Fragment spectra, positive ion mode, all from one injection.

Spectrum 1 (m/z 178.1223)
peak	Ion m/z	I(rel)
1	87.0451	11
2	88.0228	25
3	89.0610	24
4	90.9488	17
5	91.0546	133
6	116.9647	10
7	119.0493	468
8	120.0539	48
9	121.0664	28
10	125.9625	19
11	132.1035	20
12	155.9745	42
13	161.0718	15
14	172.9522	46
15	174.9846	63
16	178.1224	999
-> The ion is C11H16NO+. Retention time: 1.2 min.
Peak assignments: 91.0546 = C7H7+ (loss of C4H9NO); 119.0493 = C8H7O+ (loss of C3H9N); 178.1224 = precursor

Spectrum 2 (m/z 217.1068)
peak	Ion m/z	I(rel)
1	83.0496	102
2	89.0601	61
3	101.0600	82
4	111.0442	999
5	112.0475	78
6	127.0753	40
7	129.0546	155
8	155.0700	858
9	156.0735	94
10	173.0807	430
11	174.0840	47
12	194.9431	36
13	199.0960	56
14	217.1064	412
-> The ion is C10H17O5+. Retention time: 1.2 min.
Peak assignments: 83.0496 = C5H7O+; 89.0601 = C4H9O2+; 101.0600 = C5H9O2+; 111.0442 = C6H7O2+; 127.0753 = C7H11O2+ (loss of C3H6O3); 129.0546 = C6H9O3+ (loss of C4H8O2); 155.0700 = C8H11O3+ (loss of C2H6O2); 173.0807 = C8H13O4+ (loss of C2H4O); 199.0960 = C10H15O4+ (loss of H2O); 217.1064 = precursor

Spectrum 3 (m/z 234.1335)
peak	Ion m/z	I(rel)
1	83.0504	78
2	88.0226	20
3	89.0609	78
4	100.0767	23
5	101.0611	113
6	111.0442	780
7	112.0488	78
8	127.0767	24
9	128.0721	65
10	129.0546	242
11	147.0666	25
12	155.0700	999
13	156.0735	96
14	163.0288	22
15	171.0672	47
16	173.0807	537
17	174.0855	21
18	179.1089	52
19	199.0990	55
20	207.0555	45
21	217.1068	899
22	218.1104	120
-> The ion is C10H20NO5+. Retention time: 1.3 min.
Peak assignments: 111.0442 = C6H7O2+; 129.0546 = C6H9O3+; 155.0700 = C8H11O3+ (loss of C2H9NO2); 173.0807 = C8H13O4+ (loss of C2H7NO); 217.1068 = C10H17O5+ (loss of NH3)

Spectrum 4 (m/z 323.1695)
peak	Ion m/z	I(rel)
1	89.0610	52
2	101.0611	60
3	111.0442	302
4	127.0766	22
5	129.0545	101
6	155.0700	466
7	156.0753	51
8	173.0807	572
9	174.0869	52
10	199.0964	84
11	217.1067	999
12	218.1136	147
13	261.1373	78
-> The ion is C14H27O8+. Class: Fatty Acyls. Retention time: 1.3 min.
Peak assignments: 111.0442 = C6H7O2+; 129.0545 = C6H9O3+; 155.0700 = C8H11O3+; 173.0807 = C8H13O4+; 217.1067 = C10H17O5+

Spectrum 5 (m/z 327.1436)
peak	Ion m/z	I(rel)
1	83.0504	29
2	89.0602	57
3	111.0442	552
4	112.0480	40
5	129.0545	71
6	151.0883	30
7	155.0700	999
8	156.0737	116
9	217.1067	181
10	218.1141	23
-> Ion formula probably C16H23O7+. Retention time: 1.3 min.
Peak assignments: 89.0602 = C4H9O2+; 111.0442 = C6H7O2+; 129.0545 = C6H9O3+; 155.0700 = C8H11O3+; 217.1067 = C10H17O5+

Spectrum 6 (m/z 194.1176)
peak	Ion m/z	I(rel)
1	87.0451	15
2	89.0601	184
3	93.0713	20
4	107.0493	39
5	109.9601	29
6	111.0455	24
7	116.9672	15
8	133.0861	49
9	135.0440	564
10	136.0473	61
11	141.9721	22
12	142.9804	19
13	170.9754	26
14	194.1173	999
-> The ion is C11H16NO2+. Retention time: 1.3 min.
Peak assignments: 107.0493 = C7H7O+ (loss of C4H9NO); 135.0440 = C8H7O2+ (loss of C3H9N); 194.1173 = precursor

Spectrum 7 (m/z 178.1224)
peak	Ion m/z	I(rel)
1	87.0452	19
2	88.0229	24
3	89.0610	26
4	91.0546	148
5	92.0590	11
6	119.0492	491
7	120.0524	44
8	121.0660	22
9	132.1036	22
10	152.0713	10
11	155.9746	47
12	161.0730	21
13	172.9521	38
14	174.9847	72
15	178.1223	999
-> The ion is C11H16NO+. Retention time: 1.3 min.
Peak assignments: 91.0546 = C7H7+ (loss of C4H9NO); 119.0492 = C8H7O+ (loss of C3H9N); 178.1223 = precursor

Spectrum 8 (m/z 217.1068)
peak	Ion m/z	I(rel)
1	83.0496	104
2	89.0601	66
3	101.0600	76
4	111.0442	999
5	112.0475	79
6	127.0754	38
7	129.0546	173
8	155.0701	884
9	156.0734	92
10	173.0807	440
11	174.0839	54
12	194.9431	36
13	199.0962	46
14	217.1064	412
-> The ion is C10H17O5+. Retention time: 1.3 min.
Peak assignments: 83.0496 = C5H7O+; 89.0601 = C4H9O2+; 101.0600 = C5H9O2+; 111.0442 = C6H7O2+; 129.0546 = C6H9O3+ (loss of C4H8O2); 155.0701 = C8H11O3+ (loss of C2H6O2); 173.0807 = C8H13O4+ (loss of C2H4O); 199.0962 = C10H15O4+ (loss of H2O); 217.1064 = precursor

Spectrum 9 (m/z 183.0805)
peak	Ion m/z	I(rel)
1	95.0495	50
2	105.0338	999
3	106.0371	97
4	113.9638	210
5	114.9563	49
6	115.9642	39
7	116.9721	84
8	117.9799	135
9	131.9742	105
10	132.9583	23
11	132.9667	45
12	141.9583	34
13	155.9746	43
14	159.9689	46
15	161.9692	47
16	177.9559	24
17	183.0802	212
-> [M+H]+ of C13H10O: Benzophenone, O=C(c1ccccc1)c1ccccc1. Retention time: 1.3 min.
Peak assignments: 95.0495 = C6H7O+ (loss of C7H4); 105.0338 = C7H5O+ benzoyl; 183.0802 = precursor
Structure candidates for C13H10O [M+H]+, most likely first: Benzophenone, O=C(c1ccccc1)c1ccccc1 0.93; something else 0.07

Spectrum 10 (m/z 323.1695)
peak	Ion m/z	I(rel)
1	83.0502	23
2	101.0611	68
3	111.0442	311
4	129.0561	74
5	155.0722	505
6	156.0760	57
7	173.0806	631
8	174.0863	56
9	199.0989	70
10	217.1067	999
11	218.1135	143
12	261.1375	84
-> The ion is C14H27O8+. Retention time: 1.4 min.
Peak assignments: 111.0442 = C6H7O2+; 173.0806 = C8H13O4+; 217.1067 = C10H17O5+

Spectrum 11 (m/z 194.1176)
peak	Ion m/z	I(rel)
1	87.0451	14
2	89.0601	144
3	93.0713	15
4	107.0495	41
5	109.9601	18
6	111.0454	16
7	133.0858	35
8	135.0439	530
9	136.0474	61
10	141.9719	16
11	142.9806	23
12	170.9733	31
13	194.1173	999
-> The ion is C11H16NO2+. Retention time: 1.4 min.
Peak assignments: 107.0495 = C7H7O+ (loss of C4H9NO); 135.0439 = C8H7O2+ (loss of C3H9N); 194.1173 = precursor

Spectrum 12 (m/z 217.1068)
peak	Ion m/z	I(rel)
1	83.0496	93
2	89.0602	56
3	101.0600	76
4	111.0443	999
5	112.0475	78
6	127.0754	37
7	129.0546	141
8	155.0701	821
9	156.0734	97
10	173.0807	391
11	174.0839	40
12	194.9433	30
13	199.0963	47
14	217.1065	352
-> The ion is C10H17O5+. Retention time: 1.4 min.
Peak assignments: 83.0496 = C5H7O+; 89.0602 = C4H9O2+; 101.0600 = C5H9O2+; 111.0443 = C6H7O2+; 129.0546 = C6H9O3+ (loss of C4H8O2); 155.0701 = C8H11O3+ (loss of C2H6O2); 173.0807 = C8H13O4+ (loss of C2H4O); 199.0963 = C10H15O4+ (loss of H2O); 217.1065 = precursor

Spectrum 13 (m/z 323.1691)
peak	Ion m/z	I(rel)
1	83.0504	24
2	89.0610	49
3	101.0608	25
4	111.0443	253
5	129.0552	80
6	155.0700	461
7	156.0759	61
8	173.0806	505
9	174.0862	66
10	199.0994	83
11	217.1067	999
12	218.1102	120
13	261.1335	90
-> The ion is C14H27O8+. Class: Fatty Acyls. Retention time: 1.5 min.
Peak assignments: 111.0443 = C6H7O2+; 129.0552 = C6H9O3+; 155.0700 = C8H11O3+; 173.0806 = C8H13O4+; 217.1067 = C10H17O5+; 261.1335 = C12H21O6+ (loss of C2H6O2)

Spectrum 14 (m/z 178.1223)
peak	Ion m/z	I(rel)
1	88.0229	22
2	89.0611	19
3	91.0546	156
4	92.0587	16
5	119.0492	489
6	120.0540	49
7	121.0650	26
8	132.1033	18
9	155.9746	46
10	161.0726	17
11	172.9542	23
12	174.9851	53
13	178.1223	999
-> The ion is C11H16NO+. Retention time: 1.5 min.
Peak assignments: 91.0546 = C7H7+ (loss of C4H9NO); 119.0492 = C8H7O+ (loss of C3H9N); 121.0650 = C8H9O+ (loss of C3H7N); 178.1223 = precursor

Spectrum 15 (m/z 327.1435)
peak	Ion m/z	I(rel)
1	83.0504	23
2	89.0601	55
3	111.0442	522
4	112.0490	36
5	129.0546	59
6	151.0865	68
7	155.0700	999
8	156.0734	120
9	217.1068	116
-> Ion formula probably C16H23O7+. Retention time: 1.5 min.
Peak assignments: 89.0601 = C4H9O2+; 111.0442 = C6H7O2+; 129.0546 = C6H9O3+; 155.0700 = C8H11O3+; 217.1068 = C10H17O5+

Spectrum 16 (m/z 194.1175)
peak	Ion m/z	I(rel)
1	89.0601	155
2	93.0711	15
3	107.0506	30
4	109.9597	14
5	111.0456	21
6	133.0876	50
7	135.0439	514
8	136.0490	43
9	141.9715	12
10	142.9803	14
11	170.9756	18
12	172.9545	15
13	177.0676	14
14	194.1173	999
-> The ion is C11H16NO2+. Retention time: 1.6 min.
Peak assignments: 135.0439 = C8H7O2+ (loss of C3H9N); 194.1173 = precursor

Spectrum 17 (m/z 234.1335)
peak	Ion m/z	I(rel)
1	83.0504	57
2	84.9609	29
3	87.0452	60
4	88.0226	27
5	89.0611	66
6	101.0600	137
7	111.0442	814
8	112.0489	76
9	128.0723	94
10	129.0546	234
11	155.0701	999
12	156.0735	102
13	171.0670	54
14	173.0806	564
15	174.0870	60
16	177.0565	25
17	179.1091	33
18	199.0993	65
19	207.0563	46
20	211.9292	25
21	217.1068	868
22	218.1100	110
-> The ion is C10H20NO5+. Retention time: 1.6 min.
Peak assignments: 101.0600 = C5H9O2+; 111.0442 = C6H7O2+; 129.0546 = C6H9O3+; 155.0701 = C8H11O3+ (loss of C2H9NO2); 173.0806 = C8H13O4+ (loss of C2H7NO); 217.1068 = C10H17O5+ (loss of NH3)

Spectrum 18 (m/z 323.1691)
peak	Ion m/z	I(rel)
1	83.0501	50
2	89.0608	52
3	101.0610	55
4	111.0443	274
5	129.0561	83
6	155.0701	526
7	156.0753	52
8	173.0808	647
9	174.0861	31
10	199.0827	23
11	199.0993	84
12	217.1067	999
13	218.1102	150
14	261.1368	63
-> The ion is C14H27O8+. Retention time: 1.6 min.
Peak assignments: 83.0501 = C5H7O+; 89.0608 = C4H9O2+; 111.0443 = C6H7O2+; 155.0701 = C8H11O3+; 173.0808 = C8H13O4+; 217.1067 = C10H17O5+

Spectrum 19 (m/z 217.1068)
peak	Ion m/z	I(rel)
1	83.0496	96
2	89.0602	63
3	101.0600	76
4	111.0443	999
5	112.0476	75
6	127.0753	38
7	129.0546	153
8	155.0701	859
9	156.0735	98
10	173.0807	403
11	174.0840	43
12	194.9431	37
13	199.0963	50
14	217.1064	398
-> The ion is C10H17O5+. Retention time: 1.6 min.
Peak assignments: 83.0496 = C5H7O+; 89.0602 = C4H9O2+; 101.0600 = C5H9O2+; 111.0443 = C6H7O2+; 129.0546 = C6H9O3+ (loss of C4H8O2); 155.0701 = C8H11O3+ (loss of C2H6O2); 173.0807 = C8H13O4+ (loss of C2H4O); 199.0963 = C10H15O4+ (loss of H2O); 217.1064 = precursor

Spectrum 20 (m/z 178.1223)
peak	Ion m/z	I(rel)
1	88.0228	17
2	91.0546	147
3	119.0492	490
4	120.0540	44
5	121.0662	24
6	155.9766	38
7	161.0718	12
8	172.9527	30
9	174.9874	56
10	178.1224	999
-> The ion is C11H16NO+. Retention time: 1.6 min.
Peak assignments: 91.0546 = C7H7+ (loss of C4H9NO); 119.0492 = C8H7O+ (loss of C3H9N); 178.1224 = precursor

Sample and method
Mass spectrometer: Q Exactive
Preparation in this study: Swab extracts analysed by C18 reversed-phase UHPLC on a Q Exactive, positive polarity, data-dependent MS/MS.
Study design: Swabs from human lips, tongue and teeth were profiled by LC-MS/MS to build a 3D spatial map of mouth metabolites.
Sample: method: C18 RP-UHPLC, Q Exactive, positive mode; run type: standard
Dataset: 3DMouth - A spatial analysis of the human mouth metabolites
